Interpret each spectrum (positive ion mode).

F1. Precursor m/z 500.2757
67.0533, 2
79.0536, 8 = C6H7+
91.0539, 13 = C7H7+
95.0852, 10 = C7H11+
105.0696, 9 = C8H9+
119.0848, 9 = C9H11+
131.0856, 7 = C10H11+
145.1013, 4
159.1168, 3
216.0634, 4
359.2574, 100 = C23H35O3+
361.2736, 33 = C23H37O3+
500.2761, 8 = precursor
Interpretation: Fragments are those of a lysophosphatidylethanolamine. Mass fits LPE 20:5, C25H42NO7P, as [M+H]+. RT = 11.6 min

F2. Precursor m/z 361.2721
67.0536, 12 = C5H7+
79.0536, 32 = C6H7+
91.0537, 54 = C7H7+
93.0692, 37 = C7H9+
105.0694, 34 = C8H9+
119.0852, 25 = C9H11+
133.1001, 16 = C10H13+
143.0847, 4 = C11H11+
147.1162, 5 = C11H15+
157.1009, 7 = C12H13+
203.1790, 18 = C15H23+
361.2731, 100 = precursor
Interpretation: The ion is C23H37O3+. (p = 1.00). RT = 12.2 min

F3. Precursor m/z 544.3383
86.0957, 10 = C5H12N+
104.1063, 3
124.9990, 9 = C2H6O4P+
184.0728, 100
185.0760, 6
544.3384, 17 = precursor
Interpretation: Fragments are those of a lysophosphatidylcholine. Mass fits LPC 20:4, C28H50NO7P, as [M+H]+. RT = 12.2 min

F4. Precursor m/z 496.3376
71.0721, 1
86.0957, 22 = C5H12N+
104.1064, 53 = C5H14NO+
105.1096, 3
124.9991, 17 = C2H6O4P+
166.0622, 6 = C5H13NO3P+
184.0729, 100
185.0759, 6
313.2733, 4
478.3289, 2
496.3392, 63 = precursor
Interpretation: LPC 16:0, C24H50NO7P, [M+H]+; lysophosphatidylcholine by its class-specific fragments. RT = 12.7 min

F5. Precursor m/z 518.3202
71.0722, 2
86.0958, 24 = C5H12N+
104.1065, 100 = C5H14NO+
146.9812, 34 = C2H5NaO4P+
313.2727, 19 = C19H37O3+
459.2480, 23 = C21H41NaO7P+
518.3205, 78 = precursor
Interpretation: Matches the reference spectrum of LPC 16:0: C24H50NO7P, ion [M+Na]+. RT = 12.8 min

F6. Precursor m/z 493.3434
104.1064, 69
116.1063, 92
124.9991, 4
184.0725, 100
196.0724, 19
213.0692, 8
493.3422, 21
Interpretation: Unknown. RT = 13.0 min

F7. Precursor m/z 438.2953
84.0804, 8 = C5H10N+
97.1005, 3 = C7H13+
98.9837, 8 = H4O4P+
155.0098, 8 = C3H8O5P+
266.2841, 73 = C18H36N+
284.2941, 22 = C18H38NO+
420.2870, 10
438.2967, 100 = precursor
Interpretation: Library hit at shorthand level: LPE O-16:1 | C21H44NO6P | [M+H]+. RT = 13.1 min

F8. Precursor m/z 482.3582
71.0721, 2
86.0955, 25 = C5H12N+
87.0988, 2
98.9833, 3 = H4O4P+
104.1062, 78 = C5H14NO+
105.1094, 7
124.9988, 29 = C2H6O4P+
166.0619, 12 = C5H13NO3P+
184.0723, 48
185.0758, 3
482.3593, 100 = precursor
Interpretation: C24H52NO6P, seen as [M+H]+: LPC O-16:0. RT = 13.2 min

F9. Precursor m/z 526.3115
71.0848, 5
85.1007, 8
88.0386, 35
95.0851, 8 = C7H11+
98.9836, 27 = H4O4P+
106.0493, 24 = C3H8NO3+
109.1006, 5 = C8H13+
155.0098, 18 = C3H8O5P+
173.0206, 13 = C3H10O6P+
341.3047, 100 = C21H41O3+
354.3001, 12 = C21H40NO3+
421.2708, 19 = C21H42O6P+
508.3025, 11
526.3137, 13 = precursor
Interpretation: [M+H]+ of C24H48NO9P. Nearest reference: LPS 18:0; the fit is partial. RT = 13.5 min

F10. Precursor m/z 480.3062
83.0848, 5 = C6H11+
86.0955, 8 = C5H12N+
95.0843, 4 = C7H11+
97.1005, 5 = C7H13+
104.1063, 33 = C5H14NO+
121.1001, 3
124.9994, 8 = C2H6O4P+
184.0728, 14
265.2514, 3
308.2946, 30 = C20H38NO+
339.2888, 100 = C21H39O3+
419.2548, 7 = C21H40O6P+
462.2961, 10 = C23H45NO6P+
480.3076, 27 = precursor
Interpretation: The ion is C23H47NO7P+. (p = 1.00). RT = 13.8 min

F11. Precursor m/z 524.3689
71.0721, 1
86.0957, 20 = C5H12N+
98.9836, 1
104.1064, 54 = C5H14NO+
105.1096, 3
124.9991, 16 = C2H6O4P+
166.0623, 6 = C5H13NO3P+
184.0728, 100
185.0762, 6
258.1100, 2
341.3050, 4 = C21H41O3+
506.3598, 2
524.3701, 71 = precursor
Interpretation: Level 3: LPC 18:0 | C26H54NO7P | [M+H]+. RT = 14.1 min

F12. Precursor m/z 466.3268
69.0689, 1
84.0800, 6 = C5H10N+
95.0849, 1
98.9835, 5 = H4O4P+
112.1113, 1
155.0095, 7 = C3H8O5P+
198.0517, 2
294.3144, 65 = C20H40N+
295.3178, 14
312.3249, 17 = C20H42NO+
392.2915, 2
423.2853, 3 = C21H44O6P+
448.3167, 8 = C23H47NO5P+
466.3274, 100 = precursor
Interpretation: The ion is C23H49NO6P+. (p = 1.00). RT = 14.5 min

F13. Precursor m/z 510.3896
71.0720, 2
86.0957, 22 = C5H12N+
87.0990, 1
98.9835, 2 = H4O4P+
104.1063, 75 = C5H14NO+
105.1094, 6
124.9990, 24 = C2H6O4P+
166.0620, 9 = C5H13NO3P+
184.0725, 48
185.0758, 3
510.3907, 100 = precursor
Interpretation: [M+H]+ of LPC O-18:0, C26H56NO6P; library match, given at the level the spectrum supports. RT = 14.5 min

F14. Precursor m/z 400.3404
71.0852, 1
85.0275, 100 = C4H5O2+
86.0312, 4
118.0855, 8 = C5H12NO2+
136.0610, 87
144.1012, 6 = C7H14NO2+
400.3406, 70 = precursor
Interpretation: The ion is C23H46NO4+. (p = 1.00). RT = 14.8 min

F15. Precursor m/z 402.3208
85.0277, 18
95.0848, 1
118.0859, 7
136.0613, 100 = C5H6N5+
137.0631, 7
358.2968, 4
400.3412, 12
402.3217, 49 = precursor
Interpretation: Ion C23H40N5O+, likely [M+H]+ of C23H39N5O; structure open. (p = 0.98). RT = 14.9 min.
Chance of each structure for C23H39N5O [M+H]+: CCCCCCCCCCCCCCCCCC(=O)Nc1ncnc2nc[nH]c12 (in silico): 0.20; not listed: 0.80

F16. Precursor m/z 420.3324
105.0698, 3
136.0614, 100 = C5H6N5+
418.3159, 10
420.3332, 40 = precursor
Interpretation: The ion is C23H42N5O2+. This ion alone may not settle the call. (p = 0.93). RT = 15.1 min

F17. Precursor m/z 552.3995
86.0961, 14 = C5H12N+
93.0698, 4
104.1069, 48 = C5H14NO+
124.9998, 10 = C2H6O4P+
145.1012, 3
157.1009, 4 = C12H13+
166.0637, 4
181.1019, 3
184.0732, 100
197.1319, 5 = C15H17+
211.1484, 7 = C16H19+
237.1639, 4
552.4028, 55 = precursor
Interpretation: Level 3: LPC 20:0 | C28H58NO7P | [M+H]+. RT = 15.6 min

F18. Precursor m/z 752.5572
81.0693, 14 = C6H9+
93.0693, 13 = C7H9+
105.0696, 11 = C8H9+
119.0859, 14 = C9H11+
129.0540, 8 = C6H9O3+
133.1006, 8 = C10H13+
168.0781, 25 = C5H15NO3P+
184.0727, 100
203.1788, 13 = C15H23+
294.3153, 11 = C20H40N+
361.2736, 71 = C23H37O3+
392.2917, 38
611.5382, 17 = C41H71O3+
752.5550, 76 = precursor
Interpretation: The ion is C43H79NO7P+. (p = 1.00). RT = 15.9 min

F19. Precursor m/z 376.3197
91.0538, 3 = C7H7+
94.0649, 12 = C6H8N+
106.0646, 4 = C7H8N+
108.0804, 10 = C7H10N+
120.0803, 13 = C8H10N+
122.0960, 16 = C8H12N+
134.0961, 26 = C9H12N+
140.0704, 3 = C7H10NO2+
162.0911, 6 = C10H12NO+
166.0862, 4 = C9H12NO2+
304.2995, 27 = C21H38N+
330.3156, 15 = C23H40N+
332.3310, 23 = C23H42N+
376.3204, 100 = precursor
Interpretation: The ion is C24H42NO2+. (p = 0.99). RT = 16.0 min

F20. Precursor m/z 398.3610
69.0693, 5 = C5H9+
81.0695, 8 = C6H9+
86.0961, 22 = C5H12N+
173.0957, 31
191.1068, 21
296.2944, 15 = C19H38NO+
352.3577, 100 = C23H46NO+
398.3623, 89 = precursor
Interpretation: Ion C24H48NO3+, likely [M+H]+ of C24H47NO3; structure open. (p = 0.95). RT = 16.1 min.
Chance of each structure for C24H47NO3 [M+H]+: 3-methyl-2-(octadecanoylamino)pentanoic acid, CCCCCCCCCCCCCCCCCC(=O)NC(C(=O)O)C(C)CC: 0.17; 4-methyl-2-(octadecanoylamino)pentanoic acid, CCCCCCCCCCCCCCCCCC(=O)NC(CC(C)C)C(=O)O: 0.04; not listed: 0.79

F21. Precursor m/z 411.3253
81.0697, 4
95.0851, 7 = C7H11+
123.1170, 4
145.1012, 6 = C11H13+
173.0959, 100 = C12H13O+
175.1109, 19 = C12H15O+
191.1061, 70 = C12H15O2+
213.1272, 5 = C15H17O+
227.1414, 4
393.3141, 21 = C28H41O+
411.3245, 64 = precursor
Interpretation: The ion is C28H43O2+. Likely class: Steroids and steroid derivatives. (p = 1.00). RT = 16.3 min

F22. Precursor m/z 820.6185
86.0963, 4 = C5H12N+
137.0597, 6 = C8H9O2+
184.0734, 100
196.0733, 1
249.1858, 5
277.1803, 19 = C17H25O3+
617.4768, 2
635.4889, 2
802.4842, 3
818.6013, 4
820.6205, 16 = precursor
Interpretation: Lipid: PC O-40:6 (C48H86NO7P, [M+H]+). RT = 16.7 min

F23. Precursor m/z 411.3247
69.0694, 5 = C5H9+
83.0854, 4 = C6H11+
107.0852, 6 = C8H11+
145.1015, 7 = C11H13+
173.0959, 100 = C12H13O+
175.1123, 22
191.1065, 83 = C12H15O2+
393.3141, 19 = C28H41O+
411.3254, 78 = precursor
Interpretation: The ion is C28H43O2+. (p = 1.00). RT = 16.9 min

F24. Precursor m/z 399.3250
95.0853, 7 = C7H11+
145.1013, 6 = C11H13+
173.0959, 100 = C12H13O+
175.1119, 20 = C12H15O+
191.1065, 64 = C12H15O2+
213.1282, 6
227.1435, 4
381.3145, 13 = C27H41O+
399.3249, 39 = precursor
Interpretation: Ion C27H43O2+, likely [M+H]+ of C27H42O2; structure open. (p = 0.91). RT = 16.9 min.
Chance of each structure for C27H42O2 [M+H]+: CC(C)CCCC(C)C1CCC2C3=C(CCC21C)C1(C)CCC(O)CC1=CC3=O: 0.44; CC1=C(C=CC2=CCCC3(C)C2CCC3C(C)CCCC(C)C)CC(O)CC1=O: 0.06; not listed: 0.50

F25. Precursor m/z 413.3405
95.0851, 6 = C7H11+
109.1013, 3
145.1011, 6 = C11H13+
173.0959, 100 = C12H13O+
175.1115, 24 = C12H15O+
187.1114, 5 = C13H15O+
191.1068, 88 = C12H15O2+
201.1272, 4
213.1281, 6
215.1426, 4 = C15H19O+
227.1424, 4
241.1592, 4
395.3308, 25 = C28H43O+
413.3407, 84 = precursor
Interpretation: Ion C28H45O2+, likely [M+H]+ of C28H44O2; structure open. (p = 0.98). RT = 17.4 min.
Chance of each structure for C28H44O2 [M+H]+: CC(C)C(C)CCC(C)C1CCC2C3=C(CCC21C)C1(C)CCC(O)CC1=CC3=O (in silico): 0.20; not listed: 0.80

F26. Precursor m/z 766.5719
86.0960, 4 = C5H12N+
124.9993, 3
184.0729, 100
185.0762, 5
766.5709, 14 = precursor
Interpretation: The ion is C44H81NO7P+. (p = 1.00). RT = 18.1 min

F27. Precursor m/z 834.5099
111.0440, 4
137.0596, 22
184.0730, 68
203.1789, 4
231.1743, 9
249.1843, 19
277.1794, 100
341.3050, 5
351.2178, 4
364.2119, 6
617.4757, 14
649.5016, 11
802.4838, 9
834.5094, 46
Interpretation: No confident match or formula. RT = 18.2 min

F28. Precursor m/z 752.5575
81.0694, 23 = C6H9+
91.0537, 25 = C7H7+
93.0694, 27 = C7H9+
95.0850, 32 = C7H11+
105.0694, 20 = C8H9+
119.0851, 28 = C9H11+
121.1007, 21 = C9H13+
184.0730, 35
203.1787, 20 = C15H23+
294.3152, 26 = C20H40N+
361.2731, 100 = C23H37O3+
392.2910, 58
611.5366, 21 = C41H71O3+
752.5546, 87 = precursor
Interpretation: The ion is C43H79NO7P+. Likely class: Glycerophospholipids. (p = 1.00). RT = 18.2 min

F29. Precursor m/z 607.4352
79.0536, 12 = C6H7+
91.0538, 16 = C7H7+
95.0847, 18 = C7H11+
107.0853, 11 = C8H11+
119.0849, 19 = C9H11+
133.1009, 16 = C10H13+
145.1005, 12 = C11H13+
161.1316, 18 = C12H17+
173.1323, 12 = C13H17+
184.0749, 10
239.1789, 10 = C18H23+
257.1894, 14 = C18H25O+
333.2418, 39 = C21H33O3+
607.4338, 100 = precursor
Interpretation: Tentative composition C39H59O5+. RT = 18.3 min

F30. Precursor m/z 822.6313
86.0963, 11 = C5H12N+
124.9999, 8 = C2H6O4P+
184.0735, 100
185.0770, 12
820.6191, 2
822.6360, 7 = precursor
Interpretation: Lipid: PC O-40:5 (C48H88NO7P, [M+H]+). Sum composition; the individual chains are not resolved. RT = 19.4 min

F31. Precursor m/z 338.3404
69.0692, 6 = C5H9+
83.0852, 15 = C6H11+
95.0856, 12 = C7H11+
97.1010, 15 = C7H13+
111.1167, 7 = C8H15+
121.1008, 10 = C9H13+
128.1060, 5 = C7H14NO+
149.1322, 5 = C11H17+
321.3145, 24 = C22H41O+
338.3416, 100 = precursor
Interpretation: [M+H]+ of FA 22:1 amide, C22H43NO. (p = 0.93). RT = 19.8 min

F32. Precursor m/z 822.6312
86.0962, 4 = C5H12N+
104.1067, 41 = C5H14NO+
132.1018, 14 = C6H14NO2+
184.0732, 100
820.5711, 31
822.6355, 14 = precursor
Interpretation: [M+H]+ of PC O-40:5, C48H88NO7P (rule-based lipid annotation). Sum composition; the individual chains are not resolved. RT = 20.1 min

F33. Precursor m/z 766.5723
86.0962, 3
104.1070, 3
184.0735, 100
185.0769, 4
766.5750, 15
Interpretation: The ion is C44H81NO7P+. (p = 0.99). RT = 20.2 min

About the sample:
Organism or sample type: Orbicella faveolata
MS platform: impact II
Preparation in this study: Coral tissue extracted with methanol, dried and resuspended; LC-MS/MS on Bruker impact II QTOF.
Time: Fall
Setting: Looe
Material: coral tissue extract
Health: healthy (SCTLD absent)
Study: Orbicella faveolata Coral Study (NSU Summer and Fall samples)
